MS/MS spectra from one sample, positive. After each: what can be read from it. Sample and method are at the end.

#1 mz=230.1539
S, >50%: 189.1275 [C13H17O+]	230.1548 [precursor]. M, 10-50%: 93.0700 [C7H9+]	145.1013 [C11H13+]	147.1169 [C11H15+]	171.1171 [C13H15+]. W, <10%: 67.0547	79.0544 [C6H7+]	81.0702	83.0493	105.0701	107.0859 [C8H11+]	119.0857 [C9H11+]	133.0646 [C9H9O+]	147.0810	149.1331	156.0942	175.0764	190.1313.
What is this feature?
The ion is C15H20NO+. Confidence 0.98. It comes off at 3.0 min.

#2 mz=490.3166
S, >50%: 110.0965 [C7H12N+]	490.3168 [precursor]. M, 10-50%: 472.3073 [C28H42NO5+]. W, <10%: 81.0701 [C6H9+]	93.0699	416.3155 [C26H42NO3+].
Which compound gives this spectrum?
The ion is C28H44NO6+. Confidence 1.00. It comes off at 3.0 min.

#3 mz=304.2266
S, >50%: 128.1070 [C7H14NO+]	304.2266 [precursor]. M, 10-50%: 159.1169 [C12H15+]. W, <10%: 93.0699	110.0965 [C7H12N+]	129.1104	177.1276	194.1540 [C12H20NO+].
What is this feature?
The ion is C19H30NO2+. Confidence 0.94. It comes off at 2.9 min.

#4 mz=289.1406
S, >50%: 289.1406 [precursor]. M, 10-50%: 229.1198 [C13H18NaO2+]. W, <10%: 81.0700	90.9767	109.0646 [C7H9O+]	147.1172	155.0702 [C8H11O3+]	189.1273 [C13H17O+]	229.1562	230.1229	230.1543	247.1296 [C13H20NaO3+].
What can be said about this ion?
Likely formula C15H22O4 ([M+Na]+, ion C15H22NaO4+). Confidence 0.98. It comes off at 3.0 min.
Structure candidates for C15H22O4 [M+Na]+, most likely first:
  0.19 CC(=O)OC(C)C=CC1(O)C(C)=CC(=O)CC1(C)C
  0.12 CC(=O)C=CC12OC1(C)CCC(OC(C)=O)C2(C)C
  0.10 CC(=O)C=CC1(O)C(C)=CC(OC(C)=O)CC1(C)C
  0.06 CC(=O)OC1CCC2(C)CC3C=CC2(OO3)C1(C)C
  0.53 other

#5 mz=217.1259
S, >50%: 77.0060 [C2H5OS+]	83.0493 [C5H7O+]	167.1430 [C11H19O+]	217.1256 [precursor]. M, 10-50%: 55.0184 [C3H3O+]	67.0547 [C5H7+]	79.0543 [C6H7+]	81.0701 [C6H9+]	87.0266 [C4H7S+]	93.0700 [C7H9+]	95.0854 [C7H11+]	97.0649 [C6H9O+]	105.0006 [C3H5O2S+]	107.0856 [C8H11+]	111.0437 [C6H7O2+]	115.0211 [C5H7OS+]	129.0730 [C7H13S+]	147.0839 [C7H15OS+]	173.0814	199.1152 [C11H19OS+]. W, <10%: 55.0548 [C4H7+]	69.0335 [C4H5O+]	69.0702 [C5H9+]	71.0491 [C4H7O+]	71.0859 [C5H11+]	80.9480	83.0860 [C6H11+]	95.0489 [C6H7O+]	109.1010 [C8H13+]	119.0855 [C9H11+]	123.1171 [C9H15+]	133.1014 [C10H13+]	147.1167 [C11H15+]	155.0696	168.1459	189.1294.
Which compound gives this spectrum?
The ion is C11H21O2S+. Confidence 0.95. It comes off at 3.0 min.

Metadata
Source given for the study: environmental samples
Instrument: Q Exactive
Preparation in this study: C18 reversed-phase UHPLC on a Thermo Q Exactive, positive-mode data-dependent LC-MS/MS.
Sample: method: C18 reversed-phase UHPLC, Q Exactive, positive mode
Study: EMP 500 Metabolomics
Repository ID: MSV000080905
